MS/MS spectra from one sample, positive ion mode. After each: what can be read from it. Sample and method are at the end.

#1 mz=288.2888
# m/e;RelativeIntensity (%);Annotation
288.289;100;C17H38NO2+ precursor
106.086;30;C4H12NO2+
271.059;18;
166.058;14;
165.054;13;
88.075;11;C4H10NO+
57.070;10;C4H9+
71.085;8;C5H11+
243.065;6;
85.101;4;C6H13+
233.112;3;
232.105;3;
70.065;3;C4H8N+
215.070;3;
139.039;2;
206.089;2;
148.120;2;
245.080;2;
134.104;2;
270.157;2;
147.116;2;
210.136;2;
192.073;1;
256.141;1;
93.070;1;C7H9+
105.070;1;
140.042;1;
220.104;1;
Interpretation: Ion formula C17H38NO2+; adduct and structure open. Confidence 0.94. Retention time: 319 s.
Possible structures for C17H34O2 [M+NH4]+ (probability): Methyl hexadecanoate, CCCCCCCCCCCCCCCC(=O)OC 25%; FA 17:0, CCCCCCCCCCCCCCCCC(=O)O 13%; none of these 62%

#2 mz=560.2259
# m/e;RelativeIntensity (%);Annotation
542.216;100;C32H32NO7+
324.086;74;C18H14NO5+
560.226;69;C32H34NO8+ precursor
543.219;18;
282.075;8;C16H12NO4+
325.088;7;
368.075;5;C19H14NO7+
280.096;4;C17H14NO3+
Interpretation: C32H34NO8+ fits the precursor and fragments; [M+H]+ of C32H33NO8. Structure not assigned. Retention time: 419 s.

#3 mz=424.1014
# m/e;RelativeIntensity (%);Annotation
424.101;100;C22H18NO8+ precursor
406.091;44;C22H16NO7+
178.049;16;C9H8NO3+
378.096;16;C21H16NO6+
388.080;10;C22H14NO6+
336.086;9;C19H14NO5+
205.047;6;
407.095;6;
407.256;5;
360.085;5;C21H14NO5+
364.080;5;C20H14NO6+
206.044;4;C10H8NO4+
383.218;3;
227.142;3;
362.101;3;C21H16NO5+
81.070;3;C6H9+
350.101;3;C20H16NO5+
379.100;2;
243.135;2;
95.085;2;
Interpretation: Ion C22H18NO8+, likely [M+H]+ of C22H17NO8; structure open. Confidence 0.94. Retention time: 345 s.

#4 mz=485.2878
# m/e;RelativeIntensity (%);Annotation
311.200;100;C21H27O2+
407.256;94;C27H35O3+
313.273;41;
339.194;39;C22H27O3+
217.158;39;C15H21O+
389.246;24;C27H33O2+
485.294;21;
425.263;19;
329.210;17;C21H29O3+
357.205;17;C22H29O4+
95.085;15;C7H11+
408.260;15;
269.189;14;C19H25O+
97.065;14;C6H9O+
312.203;14;
467.278;14;C29H39O5+
123.080;12;C8H11O+
293.189;12;C21H25O+
199.148;11;C15H19+
107.085;11;C8H11+
71.049;11;C4H7O+
81.070;11;C6H9+
57.070;10;C4H9+
83.085;10;C6H11+
109.101;10;C8H13+
227.143;10;C16H19O+
145.101;10;C11H13+
69.070;9;C5H9+
Interpretation: Best ion formula, uncertain: C29H41O6+. Confidence 0.77. Retention time: 383 s.

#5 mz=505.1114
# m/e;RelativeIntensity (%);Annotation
505.112;100;C27H21O10+ precursor
415.116;37;C25H19O6+
443.111;25;C26H19O7+
217.049;16;C12H9O4+
441.096;12;C26H17O7+
459.106;11;C26H19O8+
387.122;11;C24H19O5+
487.101;10;C27H19O9+
461.122;10;C26H21O8+
151.039;9;C8H7O3+
231.065;9;C13H11O4+
469.090;7;C27H17O8+
413.101;6;C25H17O6+
416.120;6;
433.127;5;C25H21O7+
477.117;5;C26H21O9+
400.092;5;C24H16O6+•
446.097;4;C25H18O8+•
397.106;4;C25H17O5+
219.065;4;C12H11O4+
444.115;4;
227.070;3;C14H11O3+
190.062;3;
243.065;3;C14H11O4+
472.078;3;
428.086;3;
191.070;2;C11H11O3+
445.091;2;C25H17O8+
Interpretation: Ion formula C27H21O10+; adduct and structure open. Confidence 0.97. Retention time: 332 s.

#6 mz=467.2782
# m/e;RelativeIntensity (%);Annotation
311.200;100;C21H27O2+
467.279;68;C29H39O5+ precursor
113.059;66;C6H9O2+
407.256;56;C27H35O3+
283.169;55;C19H23O2+
97.065;31;C6H9O+
184.073;30;C9H12O4+•
109.101;27;C8H13+
119.085;26;C9H11+
95.049;25;C6H7O+
85.065;24;C5H9O+
346.164;24;
111.080;23;C7H11O+
104.107;23;
121.064;22;C8H9O+
107.085;22;C8H11+
389.246;21;C27H33O2+
293.190;20;C21H25O+
81.070;19;C6H9+
251.143;19;C18H19O+
265.158;19;C19H21O+
121.101;18;
95.085;18;C7H11+
339.194;18;C22H27O3+
123.080;17;C8H11O+
67.054;16;C5H7+
145.101;16;C11H13+
135.116;16;C10H15+
Interpretation: Level 4: C29H39O5+. Retention time: 352 s.

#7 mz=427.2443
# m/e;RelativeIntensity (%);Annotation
427.243;100;C24H36NaO5+ precursor
273.182;31;C16H26NaO2+
177.052;24;C8H10NaO3+
129.054;6;C6H9O3+
95.085;5;C7H11+
81.070;5;C6H9+
69.033;5;C4H5O+
366.211;5;
178.055;3;
274.185;3;
109.101;3;C8H13+
69.070;3;C5H9+
409.305;3;
83.049;3;C5H7O+
107.085;2;C8H11+
67.054;2;C5H7+
93.070;2;C7H9+
83.085;2;C6H11+
121.101;2;
149.132;2;C11H17+
272.170;2;
123.116;2;C9H15+
71.049;2;C4H7O+
133.101;2;C10H13+
367.216;2;
71.085;2;C5H11+
267.174;2;C19H23O+
111.044;2;C6H7O2+
Interpretation: Ion C24H36NaO5+, likely [M+Na]+ of C24H36O5; structure open. Confidence 0.95. Retention time: 406 s.

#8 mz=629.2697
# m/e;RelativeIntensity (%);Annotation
351.192;100;C21H28NaO3+
301.067;78;C14H14NaO6+
257.078;52;C13H14NaO4+
163.036;48;C7H8NaO3+
629.278;41;
593.099;37;
445.234;29;C27H34NaO4+
255.064;28;C15H11O4+
283.057;27;C14H12NaO5+
611.111;22;
585.280;16;C34H42NaO7+
489.223;13;C28H34NaO6+
352.195;10;
594.099;10;
611.257;9;
107.085;9;C8H11+
612.108;7;
227.069;6;C14H11O3+
353.207;5;C21H30NaO3+
109.101;5;C8H13+
302.071;5;
475.301;5;
Interpretation: Ion C35H42NaO9+, likely [M+Na]+ of C35H42O9; structure open. Confidence 0.93. Retention time: 386 s.

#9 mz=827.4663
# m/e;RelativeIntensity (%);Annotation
425.228;100;C24H34NaO5+
365.207;57;C22H30NaO3+
177.052;39;C8H10NaO3+
271.166;29;C16H24NaO2+
426.232;15;
366.211;8;
Interpretation: Ion formula C48H68NaO10+; adduct and structure open. Confidence 0.95. Retention time: 400 s.

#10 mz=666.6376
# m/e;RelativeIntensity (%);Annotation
60.045;100;C2H6NO+
282.278;59;C18H36NO+
648.627;53;C42H82NO3+
498.273;44;
300.289;42;C18H38NO2+
264.268;42;C18H34N+
497.271;40;
441.208;31;
554.336;26;
442.211;24;
610.398;24;
57.070;16;C4H9+
649.631;16;
553.334;16;
385.146;15;
318.300;14;C18H40NO3+
440.205;14;
496.270;14;
83.085;13;C6H11+
95.085;13;C7H11+
265.249;12;
384.143;11;
81.070;11;C6H9+
69.070;10;C5H9+
97.101;9;C7H13+
67.054;9;C5H7+
666.638;8;C42H84NO4+ precursor
630.614;8;
Interpretation: Ion C42H84NO4+, likely [M+H]+ of C42H83NO4; structure open. Class: Sphingolipids. Confidence 0.95. Retention time: 685 s.

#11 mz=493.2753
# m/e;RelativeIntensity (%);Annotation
433.255;100;C23H38NaO6+
339.228;81;C21H32NaO2+
401.229;66;C22H34NaO5+
493.281;31;C25H42NaO8+ precursor
95.049;19;C6H7O+
434.258;13;
127.111;11;C8H15O+
123.117;11;C9H15+
340.231;11;
389.282;10;
157.010;10;C4H6NaO5+
81.070;10;C6H9+
125.096;9;C8H13O+
402.232;8;
95.085;8;C7H11+
197.042;8;C7H10NaO5+
338.277;7;
69.070;7;C5H9+
109.101;6;C8H13+
371.253;6;C22H36NaO3+
107.085;5;C8H11+
155.010;5;
121.101;5;
83.085;4;C6H11+
325.273;4;C20H37O3+
58.065;4;
135.116;4;C10H15+
155.106;4;C9H15O2+
Interpretation: Ion C25H42NaO8+, likely [M+Na]+ of C25H42O8; structure open. Confidence 0.96. Retention time: 377 s.

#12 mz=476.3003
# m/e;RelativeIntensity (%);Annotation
191.106;100;C12H15O2+
74.096;44;
173.096;26;C12H13O+
192.110;8;
135.080;7;C9H11O+
Interpretation: Ion formula C27H42NO6+; adduct and structure open. Class: Benzene and substituted derivatives. Confidence 1.00. Retention time: 393 s.

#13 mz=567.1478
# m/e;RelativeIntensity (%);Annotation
219.064;100;C12H11O4+
243.064;65;C14H11O4+
271.059;46;C15H11O5+
279.085;31;C14H15O6+
549.138;31;C29H25O11+
289.069;29;C15H13O6+
261.075;19;C14H13O5+
217.085;19;C13H13O3+
270.051;18;C15H10O5+•
288.062;16;C15H12O6+•
245.080;16;C14H13O4+
215.070;14;C13H11O3+
531.127;14;C29H23O10+
253.049;9;C15H9O4+
244.069;9;
299.054;8;C16H11O6+
216.077;7;
220.068;6;
287.054;6;C15H11O6+
189.090;6;C12H13O2+
550.141;6;
567.148;5;C29H27O12+ precursor
227.069;5;C14H11O3+
234.088;5;
191.070;5;C11H11O3+
207.065;5;C11H11O4+
272.063;4;
Interpretation: Ion formula C29H27O12+; adduct and structure open. Confidence 0.94. Retention time: 392 s.

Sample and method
Organism or sample type: Alternaria
Mass spectrometer: Q Exactive
Preparation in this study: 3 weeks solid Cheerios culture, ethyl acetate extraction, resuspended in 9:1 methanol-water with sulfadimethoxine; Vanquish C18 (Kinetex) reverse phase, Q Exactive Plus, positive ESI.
Extract: ethyl acetate
Material: fungal culture extract
Time: 3 weeks
Method: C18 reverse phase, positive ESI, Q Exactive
Dataset: Chemical and Genetic Fungal Diversity
